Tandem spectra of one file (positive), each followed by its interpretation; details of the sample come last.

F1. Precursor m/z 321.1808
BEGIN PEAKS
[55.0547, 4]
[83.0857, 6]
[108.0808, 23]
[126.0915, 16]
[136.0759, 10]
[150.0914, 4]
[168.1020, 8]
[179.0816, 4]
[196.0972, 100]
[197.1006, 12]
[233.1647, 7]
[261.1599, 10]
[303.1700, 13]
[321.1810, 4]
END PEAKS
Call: Tentative composition C17H25N2O4+. Estimated probability 0.81. It comes off at 2.9 min.
Assigned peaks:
- 83.0857 = C6H11+
- 108.0808 = C7H10N+
- 126.0915 = C7H12NO+
- 136.0759 = C8H10NO+
- 168.1020 = C9H14NO2+
- 196.0972 = C10H14NO3+
- 233.1647 = C14H21N2O+
- 261.1599 = C15H21N2O2+
- 303.1700 = C17H23N2O3+
- 321.1810 = precursor

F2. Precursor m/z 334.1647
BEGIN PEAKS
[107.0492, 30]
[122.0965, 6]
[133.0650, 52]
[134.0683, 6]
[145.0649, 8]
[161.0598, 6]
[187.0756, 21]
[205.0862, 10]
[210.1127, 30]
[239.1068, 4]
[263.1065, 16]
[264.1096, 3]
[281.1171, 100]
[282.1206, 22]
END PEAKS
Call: Composition C18H24NO5+; not identified further. Estimated probability 1.00. It comes off at 3.1 min.
Assigned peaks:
- 107.0492 = C7H7O+
- 133.0650 = C9H9O+
- 145.0649 = C10H9O+
- 161.0598 = C10H9O2+
- 187.0756 = C12H11O2+
- 205.0862 = C12H13O3+
- 210.1127 = C11H16NO3+
- 263.1065 = C18H15O2+
- 281.1171 = C18H17O3+

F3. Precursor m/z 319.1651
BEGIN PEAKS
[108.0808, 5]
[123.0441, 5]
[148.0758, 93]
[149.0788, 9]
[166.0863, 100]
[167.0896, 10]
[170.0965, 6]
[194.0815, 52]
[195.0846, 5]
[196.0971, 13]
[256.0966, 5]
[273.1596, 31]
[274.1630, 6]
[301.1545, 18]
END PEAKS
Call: Ion C17H23N2O4+, likely [M+H]+ of C17H22N2O4; structure open. Estimated probability 0.94. It comes off at 3.2 min.
Assigned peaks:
- 108.0808 = C7H10N+
- 123.0441 = C7H7O2+
- 148.0758 = C9H10NO+
- 166.0863 = C9H12NO2+
- 170.0965 = C12H12N+
- 194.0815 = C10H12NO3+
- 196.0971 = C10H14NO3+
- 256.0966 = C15H14NO3+
- 273.1596 = C16H21N2O2+
- 301.1545 = C17H21N2O3+

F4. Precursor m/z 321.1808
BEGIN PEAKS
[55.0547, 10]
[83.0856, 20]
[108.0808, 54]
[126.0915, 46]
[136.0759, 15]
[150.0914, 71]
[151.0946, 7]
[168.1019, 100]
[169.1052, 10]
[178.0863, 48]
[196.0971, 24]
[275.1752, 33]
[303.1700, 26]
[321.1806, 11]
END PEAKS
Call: Ion C17H25N2O4+, likely [M+H]+ of C17H24N2O4; structure open. Estimated probability 0.92. It comes off at 3.3 min.
Assigned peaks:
- 55.0547 = C4H7+
- 83.0856 = C6H11+
- 108.0808 = C7H10N+
- 126.0915 = C7H12NO+
- 136.0759 = C8H10NO+
- 150.0914 = C9H12NO+
- 168.1019 = C9H14NO2+
- 178.0863 = C10H12NO2+
- 196.0971 = C10H14NO3+
- 275.1752 = C16H23N2O2+
- 303.1700 = C17H23N2O3+
- 321.1806 = precursor

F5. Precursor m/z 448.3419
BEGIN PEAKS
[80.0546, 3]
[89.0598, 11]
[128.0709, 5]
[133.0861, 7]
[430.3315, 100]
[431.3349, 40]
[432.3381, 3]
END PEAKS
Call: Composition C27H46NO4+; not identified further. Class: Steroids and steroid derivatives. Estimated probability 0.91. It comes off at 3.3 min.
Assigned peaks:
- 128.0709 = C6H10NO2+
- 430.3315 = C27H44NO3+

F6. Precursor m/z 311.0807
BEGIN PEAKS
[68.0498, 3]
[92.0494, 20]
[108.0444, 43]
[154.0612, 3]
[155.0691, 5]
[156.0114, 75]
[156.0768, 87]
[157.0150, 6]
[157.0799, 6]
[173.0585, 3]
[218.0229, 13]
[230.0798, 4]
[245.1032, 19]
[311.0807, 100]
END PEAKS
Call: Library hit: Sulfadimethoxine; C12H14N4O4S; [M+H]+; COc1cc(NS(=O)(=O)c2ccc(N)cc2)nc(OC)n1. Alternative with the same formula: Sulfadoxine (COc1ncnc(NS(=O)(=O)c2ccc(N)cc2)c1OC). It comes off at 3.4 min.
Assigned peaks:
- 92.0494 = C6H6N+
- 108.0444 = C6H6NO+
- 154.0612 = C6H8N3O2+
- 156.0114 = C6H6NO2S+
- 156.0768 = C6H10N3O2+
- 218.0229 = C6H8N3O4S+
- 245.1032 = C12H13N4O2+
- 311.0807 = precursor

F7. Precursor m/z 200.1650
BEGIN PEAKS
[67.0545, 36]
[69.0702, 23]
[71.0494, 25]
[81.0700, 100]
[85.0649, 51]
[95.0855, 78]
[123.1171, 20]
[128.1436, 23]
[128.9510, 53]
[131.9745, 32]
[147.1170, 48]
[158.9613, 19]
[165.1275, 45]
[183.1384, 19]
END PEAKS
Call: Composition C11H22NO2+; not identified further. Estimated probability 0.96. It comes off at 3.4 min.
Assigned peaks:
- 67.0545 = C5H7+
- 69.0702 = C5H9+
- 71.0494 = C4H7O+
- 81.0700 = C6H9+
- 85.0649 = C5H9O+
- 95.0855 = C7H11+
- 123.1171 = C9H15+
- 147.1170 = C11H15+
- 165.1275 = C11H17O+
- 183.1384 = C11H19O2+

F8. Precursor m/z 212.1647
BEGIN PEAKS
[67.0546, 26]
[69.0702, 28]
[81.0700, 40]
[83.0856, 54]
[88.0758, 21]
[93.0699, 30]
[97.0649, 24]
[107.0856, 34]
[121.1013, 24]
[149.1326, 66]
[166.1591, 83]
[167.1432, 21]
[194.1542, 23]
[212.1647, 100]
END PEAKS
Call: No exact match. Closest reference: Dodecanedioic acid, O=C(O)CCCCCCCCCCC(=O)O ([M+H-H2O]+ 213.1485), shifted by -0.9840 (+HN -O). 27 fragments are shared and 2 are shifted. Ion formula C12H22NO2+. The formula is firmer than the structure. It comes off at 3.5 min.
Assigned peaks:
- 67.0546 = C5H7+
- 69.0702 = C5H9+
- 81.0700 = C6H9+
- 83.0856 = C6H11+
- 88.0758 = C4H10NO+
- 93.0699 = C7H9+
- 97.0649 = C6H9O+
- 107.0856 = C8H11+
- 121.1013 = C9H13+
- 149.1326 = C11H17+
- 166.1591 = C11H20N+
- 167.1432 = C11H19O+
- 212.1647 = precursor

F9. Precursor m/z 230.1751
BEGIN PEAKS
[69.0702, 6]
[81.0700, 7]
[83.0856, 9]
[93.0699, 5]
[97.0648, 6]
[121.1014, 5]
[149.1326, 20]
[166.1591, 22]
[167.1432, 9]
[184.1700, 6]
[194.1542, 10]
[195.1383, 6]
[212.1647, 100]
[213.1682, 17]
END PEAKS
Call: Ion C12H24NO3+, likely [M+H]+ of C12H23NO3; structure open. Class: Fatty Acyls. Estimated probability 0.97. It comes off at 3.5 min.
Assigned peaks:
- 69.0702 = C5H9+
- 81.0700 = C6H9+
- 83.0856 = C6H11+
- 93.0699 = C7H9+
- 97.0648 = C6H9O+
- 121.1014 = C9H13+
- 149.1326 = C11H17+
- 166.1591 = C11H20N+
- 167.1432 = C11H19O+
- 184.1700 = C11H22NO+
- 194.1542 = C12H20NO+
- 195.1383 = C12H19O2+
- 212.1647 = C12H22NO2+
Structure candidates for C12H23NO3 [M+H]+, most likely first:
- 12-amino-12-oxododecanoic acid, NC(=O)CCCCCCCCCCC(=O)O (in silico), p=0.21
- something else, p=0.79

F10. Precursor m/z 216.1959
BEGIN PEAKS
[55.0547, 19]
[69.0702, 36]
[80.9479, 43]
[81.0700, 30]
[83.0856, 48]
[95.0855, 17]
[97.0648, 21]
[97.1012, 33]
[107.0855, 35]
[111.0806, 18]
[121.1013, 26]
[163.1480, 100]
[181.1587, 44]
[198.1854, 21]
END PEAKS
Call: Composition C12H26NO2+; not identified further. Estimated probability 1.00. It comes off at 3.6 min.
Assigned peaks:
- 55.0547 = C4H7+
- 69.0702 = C5H9+
- 81.0700 = C6H9+
- 83.0856 = C6H11+
- 95.0855 = C7H11+
- 97.0648 = C6H9O+
- 97.1012 = C7H13+
- 107.0855 = C8H11+
- 111.0806 = C7H11O+
- 121.1013 = C9H13+
- 163.1480 = C12H19+
- 181.1587 = C12H21O+
- 198.1854 = C12H24NO+

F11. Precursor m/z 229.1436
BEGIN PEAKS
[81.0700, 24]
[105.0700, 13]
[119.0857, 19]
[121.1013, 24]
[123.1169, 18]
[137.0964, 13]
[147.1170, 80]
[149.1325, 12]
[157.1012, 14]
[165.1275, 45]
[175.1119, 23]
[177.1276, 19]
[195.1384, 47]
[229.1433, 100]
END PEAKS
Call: Composition C12H21O4+; not identified further. Estimated probability 1.00. It comes off at 3.7 min.
Assigned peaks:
- 81.0700 = C6H9+
- 105.0700 = C8H9+
- 119.0857 = C9H11+
- 121.1013 = C9H13+
- 123.1169 = C9H15+
- 137.0964 = C9H13O+
- 147.1170 = C11H15+
- 149.1325 = C11H17+
- 157.1012 = C12H13+
- 165.1275 = C11H17O+
- 175.1119 = C12H15O+
- 229.1433 = precursor

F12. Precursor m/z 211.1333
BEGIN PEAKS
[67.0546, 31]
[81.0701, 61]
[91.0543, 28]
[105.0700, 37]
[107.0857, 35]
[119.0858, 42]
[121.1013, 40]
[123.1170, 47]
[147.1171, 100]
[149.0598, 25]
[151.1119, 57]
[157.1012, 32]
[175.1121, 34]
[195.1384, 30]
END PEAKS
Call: Composition C12H19O3+; not identified further. Estimated probability 1.00. It comes off at 3.7 min.
Assigned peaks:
- 67.0546 = C5H7+
- 81.0701 = C6H9+
- 91.0543 = C7H7+
- 105.0700 = C8H9+
- 107.0857 = C8H11+
- 119.0858 = C9H11+
- 121.1013 = C9H13+
- 123.1170 = C9H15+
- 147.1171 = C11H15+
- 149.0598 = C9H9O2+
- 151.1119 = C10H15O+
- 157.1012 = C12H13+
- 175.1121 = C12H15O+

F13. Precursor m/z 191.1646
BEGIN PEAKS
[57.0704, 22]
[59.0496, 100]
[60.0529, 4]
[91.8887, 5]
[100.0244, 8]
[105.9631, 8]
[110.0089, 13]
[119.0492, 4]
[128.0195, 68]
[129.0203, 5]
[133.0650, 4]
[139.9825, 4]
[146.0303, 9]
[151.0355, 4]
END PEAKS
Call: Ion C10H23O3+, likely [M+H]+ of C10H22O3; structure open. Class: Organooxygen compounds. Estimated probability 0.91. It comes off at 3.7 min.
Assigned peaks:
- 57.0704 = C4H9+
- 59.0496 = C3H7O+
Structure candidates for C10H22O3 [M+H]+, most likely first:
- 1-(1-butoxypropan-2-yloxy)propan-2-ol, CCCCOCC(C)OCC(C)O, p=0.27
- 2-(2-butoxypropoxy)propan-1-ol, CCCCOC(C)COC(C)CO, p=0.05
- 3-(3-butoxypropoxy)propan-1-ol, CCCCOCCCOCCCO (in silico), p=0.03
- 1-(2-butoxypropoxy)propan-2-ol, CCCCOC(C)COCC(C)O, p=0.03
- something else, p=0.62

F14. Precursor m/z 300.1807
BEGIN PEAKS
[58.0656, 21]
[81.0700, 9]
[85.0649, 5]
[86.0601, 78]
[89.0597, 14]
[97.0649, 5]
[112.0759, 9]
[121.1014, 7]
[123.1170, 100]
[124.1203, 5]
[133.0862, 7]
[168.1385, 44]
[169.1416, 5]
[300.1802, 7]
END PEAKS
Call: Composition C15H26NO5+; not identified further. Estimated probability 1.00. It comes off at 3.8 min.
Assigned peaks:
- 58.0656 = C3H8N+
- 81.0700 = C6H9+
- 85.0649 = C5H9O+
- 86.0601 = C4H8NO+
- 89.0597 = C4H9O2+
- 97.0649 = C6H9O+
- 112.0759 = C6H10NO+
- 121.1014 = C9H13+
- 123.1170 = C9H15+
- 133.0862 = C6H13O3+
- 168.1385 = C10H18NO+
- 300.1802 = precursor

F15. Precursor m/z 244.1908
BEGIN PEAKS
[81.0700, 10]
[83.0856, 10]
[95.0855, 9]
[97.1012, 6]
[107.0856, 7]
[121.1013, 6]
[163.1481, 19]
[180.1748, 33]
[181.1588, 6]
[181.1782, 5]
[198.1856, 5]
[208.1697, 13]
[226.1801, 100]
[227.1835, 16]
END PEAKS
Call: Ion C13H26NO3+, likely [M+H]+ of C13H25NO3; structure open. Estimated probability 0.98. It comes off at 3.8 min.
Assigned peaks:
- 81.0700 = C6H9+
- 83.0856 = C6H11+
- 95.0855 = C7H11+
- 97.1012 = C7H13+
- 107.0856 = C8H11+
- 121.1013 = C9H13+
- 163.1481 = C12H19+
- 180.1748 = C12H22N+
- 181.1588 = C12H21O+
- 198.1856 = C12H24NO+
- 208.1697 = C13H22NO+
- 226.1801 = C13H24NO2+
Structure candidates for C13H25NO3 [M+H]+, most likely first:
- 13-amino-13-oxotridecanoic acid, NC(=O)CCCCCCCCCCCC(=O)O (in silico), p=0.21
- something else, p=0.79

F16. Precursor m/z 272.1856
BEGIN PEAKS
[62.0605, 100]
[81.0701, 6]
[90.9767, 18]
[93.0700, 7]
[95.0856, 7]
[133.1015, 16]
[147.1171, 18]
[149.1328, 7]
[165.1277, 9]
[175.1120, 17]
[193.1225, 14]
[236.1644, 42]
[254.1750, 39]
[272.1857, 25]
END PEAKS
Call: Composition C14H26NO4+; not identified further. Estimated probability 1.00. It comes off at 3.8 min.
Assigned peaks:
- 62.0605 = C2H8NO+
- 81.0701 = C6H9+
- 93.0700 = C7H9+
- 95.0856 = C7H11+
- 133.1015 = C10H13+
- 147.1171 = C11H15+
- 149.1328 = C11H17+
- 165.1277 = C11H17O+
- 175.1120 = C12H15O+
- 193.1225 = C12H17O2+
- 236.1644 = C14H22NO2+
- 254.1750 = C14H24NO3+
- 272.1857 = precursor

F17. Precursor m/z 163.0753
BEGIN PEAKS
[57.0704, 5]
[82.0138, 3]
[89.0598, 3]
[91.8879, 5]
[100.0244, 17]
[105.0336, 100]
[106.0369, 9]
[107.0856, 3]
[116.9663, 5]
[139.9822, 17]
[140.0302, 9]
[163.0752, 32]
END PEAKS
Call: Composition C10H11O2+; not identified further. Possibly formed in the source. Estimated probability 0.98. It comes off at 3.9 min.
Assigned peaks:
- 105.0336 = C7H5O+
- 163.0752 = precursor

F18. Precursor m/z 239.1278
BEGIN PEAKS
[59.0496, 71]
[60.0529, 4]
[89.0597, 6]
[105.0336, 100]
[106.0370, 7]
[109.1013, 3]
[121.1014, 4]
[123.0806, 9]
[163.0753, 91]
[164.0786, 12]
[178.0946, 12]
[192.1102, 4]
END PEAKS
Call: Ion C13H19O4+, likely [M+H]+ of C13H18O4; structure open. Estimated probability 0.96. It comes off at 3.9 min.
Assigned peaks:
- 59.0496 = C3H7O+
- 89.0597 = C4H9O2+
- 105.0336 = C7H5O+
- 121.1014 = C9H13+
- 123.0806 = C8H11O+
- 163.0753 = C10H11O2+
Structure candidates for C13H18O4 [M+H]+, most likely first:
- 2-[2-(2-methoxyethoxy)ethoxy]-1-phenylethanone, COCCOCCOCC(=O)c1ccccc1, p=0.14
- 1-(2-hydroxypropoxy)propan-2-yl benzoate, CC(O)COCC(C)OC(=O)c1ccccc1, p=0.09
- something else, p=0.77

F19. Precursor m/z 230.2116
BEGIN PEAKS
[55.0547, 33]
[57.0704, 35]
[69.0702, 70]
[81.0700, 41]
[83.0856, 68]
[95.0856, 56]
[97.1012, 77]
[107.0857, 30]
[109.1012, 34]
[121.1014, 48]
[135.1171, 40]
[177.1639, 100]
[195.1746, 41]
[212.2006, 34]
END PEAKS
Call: Composition C13H28NO2+; not identified further. Class: Fatty Acyls. Estimated probability 0.99. It comes off at 3.9 min.
Assigned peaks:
- 55.0547 = C4H7+
- 57.0704 = C4H9+
- 69.0702 = C5H9+
- 81.0700 = C6H9+
- 83.0856 = C6H11+
- 95.0856 = C7H11+
- 97.1012 = C7H13+
- 107.0857 = C8H11+
- 109.1012 = C8H13+
- 121.1014 = C9H13+
- 135.1171 = C10H15+
- 177.1639 = C13H21+
- 195.1746 = C13H23O+
- 212.2006 = C13H26NO+

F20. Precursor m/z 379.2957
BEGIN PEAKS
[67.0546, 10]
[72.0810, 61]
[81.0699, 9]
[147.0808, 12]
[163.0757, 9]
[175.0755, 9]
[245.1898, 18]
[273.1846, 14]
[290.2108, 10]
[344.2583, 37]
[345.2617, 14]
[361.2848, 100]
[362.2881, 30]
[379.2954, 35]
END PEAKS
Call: Ion C22H39N2O3+, likely [M+H]+ of C22H38N2O3; structure open. Estimated probability 0.88. It comes off at 3.9 min.
Assigned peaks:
- 67.0546 = C5H7+
- 72.0810 = C4H10N+
- 81.0699 = C6H9+
- 147.0808 = C10H11O+
- 163.0757 = C10H11O2+
- 175.0755 = C11H11O2+
- 245.1898 = C17H25O+
- 290.2108 = C18H28NO2+
- 344.2583 = C22H34NO2+
- 361.2848 = C22H37N2O2+
- 379.2954 = precursor

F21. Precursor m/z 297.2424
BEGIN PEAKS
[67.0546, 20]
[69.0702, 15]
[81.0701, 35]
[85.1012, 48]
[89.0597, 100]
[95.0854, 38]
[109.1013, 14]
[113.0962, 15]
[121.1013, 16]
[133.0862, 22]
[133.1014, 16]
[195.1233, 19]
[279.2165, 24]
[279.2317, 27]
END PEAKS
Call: Composition C18H33O3+; not identified further. Estimated probability 1.00. It comes off at 4.0 min.
Assigned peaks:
- 67.0546 = C5H7+
- 69.0702 = C5H9+
- 81.0701 = C6H9+
- 85.1012 = C6H13+
- 95.0854 = C7H11+
- 109.1013 = C8H13+
- 113.0962 = C7H13O+
- 121.1013 = C9H13+
- 133.1014 = C10H13+
- 279.2317 = C18H31O2+

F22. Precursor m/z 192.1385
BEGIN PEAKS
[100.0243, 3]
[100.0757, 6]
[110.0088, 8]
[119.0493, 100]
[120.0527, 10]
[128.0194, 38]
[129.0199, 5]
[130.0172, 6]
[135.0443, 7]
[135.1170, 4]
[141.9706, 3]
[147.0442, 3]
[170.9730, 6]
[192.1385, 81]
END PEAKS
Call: Composition C12H18NO+; not identified further. Estimated probability 1.00. It comes off at 4.0 min.
Assigned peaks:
- 100.0757 = C5H10NO+
- 119.0493 = C8H7O+
- 135.1170 = C10H15+
- 192.1385 = precursor

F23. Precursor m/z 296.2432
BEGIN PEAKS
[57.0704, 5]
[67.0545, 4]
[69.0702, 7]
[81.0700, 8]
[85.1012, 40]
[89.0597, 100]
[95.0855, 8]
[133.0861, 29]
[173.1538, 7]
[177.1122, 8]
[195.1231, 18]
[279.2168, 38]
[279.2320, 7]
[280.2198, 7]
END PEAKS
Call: Ion C14H34NO5+, likely [M+NH4]+ of C14H30O5; structure open. Estimated probability 0.97. It comes off at 4.0 min.
Assigned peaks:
- 57.0704 = C4H9+
- 67.0545 = C5H7+
- 69.0702 = C5H9+
- 81.0700 = C6H9+
- 85.1012 = C6H13+
- 89.0597 = C4H9O2+
- 95.0855 = C7H11+
- 133.0861 = C6H13O3+
- 195.1231 = C8H19O5+
- 279.2168 = C14H31O5+
Structure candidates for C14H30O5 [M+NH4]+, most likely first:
- 2-[2-[2-[2-(4-methylpentoxy)ethoxy]ethoxy]ethoxy]ethanol, CC(C)CCCOCCOCCOCCOCCO, p=0.12
- 2-[2-[2-[2-(3-methylpentoxy)ethoxy]ethoxy]ethoxy]ethanol, CCC(C)CCOCCOCCOCCOCCO, p=0.05
- 2-[2-[2-(2-hexoxyethoxy)ethoxy]ethoxy]ethanol, CCCCCCOCCOCCOCCOCCO (in silico), p=0.04
- something else, p=0.79

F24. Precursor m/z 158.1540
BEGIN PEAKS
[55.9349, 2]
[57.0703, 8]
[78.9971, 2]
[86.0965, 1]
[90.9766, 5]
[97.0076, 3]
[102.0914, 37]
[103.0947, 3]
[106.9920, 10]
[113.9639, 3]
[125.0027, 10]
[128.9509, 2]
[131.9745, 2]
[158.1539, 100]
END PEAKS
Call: Composition C9H20NO+; not identified further. Estimated probability 1.00. It comes off at 4.1 min.
Assigned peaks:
- 57.0703 = C4H9+
- 102.0914 = C5H12NO+
- 158.1539 = precursor

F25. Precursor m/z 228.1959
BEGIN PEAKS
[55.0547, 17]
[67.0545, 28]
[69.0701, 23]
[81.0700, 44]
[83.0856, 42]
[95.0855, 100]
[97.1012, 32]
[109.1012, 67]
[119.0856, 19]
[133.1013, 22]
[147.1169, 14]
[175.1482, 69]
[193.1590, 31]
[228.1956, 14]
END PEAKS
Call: Composition C13H26NO2+; not identified further. Class: Fatty Acyls. Estimated probability 1.00. It comes off at 4.2 min.
Assigned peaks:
- 55.0547 = C4H7+
- 67.0545 = C5H7+
- 69.0701 = C5H9+
- 81.0700 = C6H9+
- 83.0856 = C6H11+
- 95.0855 = C7H11+
- 97.1012 = C7H13+
- 109.1012 = C8H13+
- 119.0856 = C9H11+
- 133.1013 = C10H13+
- 147.1169 = C11H15+
- 175.1482 = C13H19+
- 193.1590 = C13H21O+
- 228.1956 = precursor

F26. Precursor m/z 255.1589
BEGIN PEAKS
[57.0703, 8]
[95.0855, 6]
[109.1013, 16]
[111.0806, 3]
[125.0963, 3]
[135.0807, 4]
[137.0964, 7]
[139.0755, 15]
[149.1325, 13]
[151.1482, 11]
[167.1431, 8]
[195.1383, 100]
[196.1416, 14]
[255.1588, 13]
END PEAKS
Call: Composition C14H23O4+; not identified further. Estimated probability 0.99. It comes off at 4.2 min.
Assigned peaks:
- 57.0703 = C4H9+
- 95.0855 = C7H11+
- 109.1013 = C8H13+
- 135.0807 = C9H11O+
- 137.0964 = C9H13O+
- 139.0755 = C8H11O2+
- 149.1325 = C11H17+
- 151.1482 = C11H19+
- 167.1431 = C11H19O+
- 195.1383 = C12H19O2+
- 255.1588 = precursor

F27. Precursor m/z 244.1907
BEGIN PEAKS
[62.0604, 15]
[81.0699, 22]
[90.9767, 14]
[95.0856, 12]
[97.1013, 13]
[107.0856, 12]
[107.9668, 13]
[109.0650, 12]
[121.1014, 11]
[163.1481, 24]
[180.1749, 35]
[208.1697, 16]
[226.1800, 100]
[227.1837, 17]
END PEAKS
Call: Ion C13H26NO3+, likely [M+H]+ of C13H25NO3; structure open. Estimated probability 0.94. It comes off at 4.3 min.
Assigned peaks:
- 62.0604 = C2H8NO+
- 81.0699 = C6H9+
- 95.0856 = C7H11+
- 97.1013 = C7H13+
- 107.0856 = C8H11+
- 109.0650 = C7H9O+
- 121.1014 = C9H13+
- 163.1481 = C12H19+
- 180.1749 = C12H22N+
- 208.1697 = C13H22NO+
- 226.1800 = C13H24NO2+
Structure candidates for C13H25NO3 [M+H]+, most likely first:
- 13-amino-13-oxotridecanoic acid, NC(=O)CCCCCCCCCCCC(=O)O (in silico), p=0.21
- something else, p=0.79

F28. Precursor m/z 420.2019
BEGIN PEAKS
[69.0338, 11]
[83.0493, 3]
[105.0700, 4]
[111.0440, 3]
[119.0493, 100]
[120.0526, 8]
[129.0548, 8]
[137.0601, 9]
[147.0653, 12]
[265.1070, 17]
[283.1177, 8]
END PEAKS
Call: Ion C22H30NO7+, likely [M+NH4]+ of C22H26O7; structure open. Class: Benzene and substituted derivatives. Estimated probability 0.98. It comes off at 4.4 min.
Assigned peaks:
- 69.0338 = C4H5O+
- 119.0493 = C8H7O+
- 129.0548 = C6H9O3+
- 137.0601 = C8H9O2+
- 147.0653 = C6H11O4+
- 265.1070 = C14H17O5+
- 283.1177 = C14H19O6+

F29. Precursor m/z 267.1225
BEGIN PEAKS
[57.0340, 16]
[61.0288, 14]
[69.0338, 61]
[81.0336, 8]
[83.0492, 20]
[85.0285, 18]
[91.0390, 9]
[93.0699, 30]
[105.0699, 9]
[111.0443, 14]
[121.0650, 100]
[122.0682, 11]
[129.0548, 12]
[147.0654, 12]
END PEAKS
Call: Composition C14H19O5+; not identified further. Estimated probability 1.00. It comes off at 4.4 min.
Assigned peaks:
- 57.0340 = C3H5O+
- 61.0288 = C2H5O2+
- 69.0338 = C4H5O+
- 81.0336 = C5H5O+
- 83.0492 = C5H7O+
- 85.0285 = C4H5O2+
- 91.0390 = C3H7O3+
- 93.0699 = C7H9+
- 105.0699 = C8H9+
- 111.0443 = C6H7O2+
- 121.0650 = C8H9O+
- 129.0548 = C6H9O3+
- 147.0654 = C6H11O4+
Structure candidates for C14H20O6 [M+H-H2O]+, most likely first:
- Cc1ccc(C2OC(CO)C(O)C(C(O)CO)O2)cc1, p=0.06
- Cc1ccc(C2OCC(O)C(C(O)C(O)CO)O2)cc1, p=0.06
- something else, p=0.88

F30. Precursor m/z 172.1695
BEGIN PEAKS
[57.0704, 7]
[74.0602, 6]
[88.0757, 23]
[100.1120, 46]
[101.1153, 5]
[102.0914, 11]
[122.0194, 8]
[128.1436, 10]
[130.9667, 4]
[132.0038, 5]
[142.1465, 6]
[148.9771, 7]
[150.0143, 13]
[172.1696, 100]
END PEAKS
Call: Ion C10H22NO+, likely [M+H]+ of C10H21NO; structure open. Estimated probability 0.96. It comes off at 4.4 min.
Assigned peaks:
- 57.0704 = C4H9+
- 74.0602 = C3H8NO+
- 88.0757 = C4H10NO+
- 100.1120 = C6H14N+
- 102.0914 = C5H12NO+
- 128.1436 = C8H18N+
- 172.1696 = precursor
Structure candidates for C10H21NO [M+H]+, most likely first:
- N,N-Dimethyloctanamide, CCCCCCCC(=O)N(C)C, p=0.08
- N-pentylpentanamide, CCCCCNC(=O)CCCC, p=0.05
- Decanamide, CCCCCCCCCC(N)=O, p=0.05
- something else, p=0.82

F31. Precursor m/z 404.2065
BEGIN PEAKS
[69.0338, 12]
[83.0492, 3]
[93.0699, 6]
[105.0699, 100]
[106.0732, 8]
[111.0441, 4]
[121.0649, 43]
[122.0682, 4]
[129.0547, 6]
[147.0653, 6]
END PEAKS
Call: Ion C22H30NO6+, likely [M+NH4]+ of C22H26O6; structure open. Estimated probability 0.98. It comes off at 4.5 min.
Assigned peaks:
- 69.0338 = C4H5O+
- 93.0699 = C7H9+
- 105.0699 = C8H9+
- 121.0649 = C8H9O+
- 129.0547 = C6H9O3+
- 147.0653 = C6H11O4+
Structure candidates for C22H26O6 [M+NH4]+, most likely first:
- Cc1ccc(C2OC3COC(c4ccc(C)cc4)OC3C(C(O)CO)O2)cc1, p=0.47
- Cc1ccc(C2OCC(C(O)C(O)C3COC(c4ccc(C)cc4)O3)O2)cc1, p=0.09
- Cc1ccccc1C1OC2COC(c3ccccc3C)OC2C(C(O)CO)O1, p=0.04
- Cc1ccc(C2OCC(C3OC(c4ccc(C)cc4)OC3C(O)CO)O2)cc1, p=0.03
- something else, p=0.37

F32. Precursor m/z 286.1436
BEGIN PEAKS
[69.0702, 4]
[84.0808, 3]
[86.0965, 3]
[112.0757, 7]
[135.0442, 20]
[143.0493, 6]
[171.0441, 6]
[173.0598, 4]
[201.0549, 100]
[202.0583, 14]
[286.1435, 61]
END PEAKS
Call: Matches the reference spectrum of Piperine. Formula C17H19NO3, ion [M+H]+, structure O=C(C=CC=Cc1ccc2c(c1)OCO2)N1CCCCC1. Compound class: Alkaloids and derivatives. It comes off at 4.6 min.
Assigned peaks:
- 69.0702 = C5H9+
- 84.0808 = C5H10N+ tetrahydropyridinium (piperidine type)
- 86.0965 = C5H12N+ (piece *N1CCCCC1)
- 112.0757 = C6H10NO+ (piece *C(=O)N1CCCCC1)
- 135.0442 = C8H7O2+
- 143.0493 = C10H7O+
- 171.0441 = C11H7O2+
- 173.0598 = C11H9O2+ (piece *C=CC=Cc1ccc2c(c1)OCO2)
- 201.0549 = C12H9O3+ (piece *C(=O)C=CC=Cc1ccc2c(c1)OCO2)
- 286.1435 = precursor

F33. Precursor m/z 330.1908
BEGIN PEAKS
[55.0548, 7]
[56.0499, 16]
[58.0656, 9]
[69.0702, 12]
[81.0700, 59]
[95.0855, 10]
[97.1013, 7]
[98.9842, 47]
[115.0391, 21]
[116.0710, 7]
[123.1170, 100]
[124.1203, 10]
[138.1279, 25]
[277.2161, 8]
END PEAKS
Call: Ion C16H28NO6+, likely [M+H]+ of C16H27NO6; structure open. Class: Fatty Acyls. Estimated probability 0.96. It comes off at 4.6 min.
Assigned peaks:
- 55.0548 = C4H7+
- 56.0499 = C3H6N+
- 58.0656 = C3H8N+
- 69.0702 = C5H9+
- 81.0700 = C6H9+
- 95.0855 = C7H11+
- 97.1013 = C7H13+
- 115.0391 = C5H7O3+
- 116.0710 = C5H10NO2+
- 123.1170 = C9H15+
- 138.1279 = C9H16N+

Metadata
Source: Homo sapiens
Instrument: Q Exactive
Preparation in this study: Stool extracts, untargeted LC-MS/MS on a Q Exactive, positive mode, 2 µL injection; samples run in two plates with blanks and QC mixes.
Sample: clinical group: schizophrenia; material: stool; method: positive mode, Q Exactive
Project: Schizophrenia and aging study
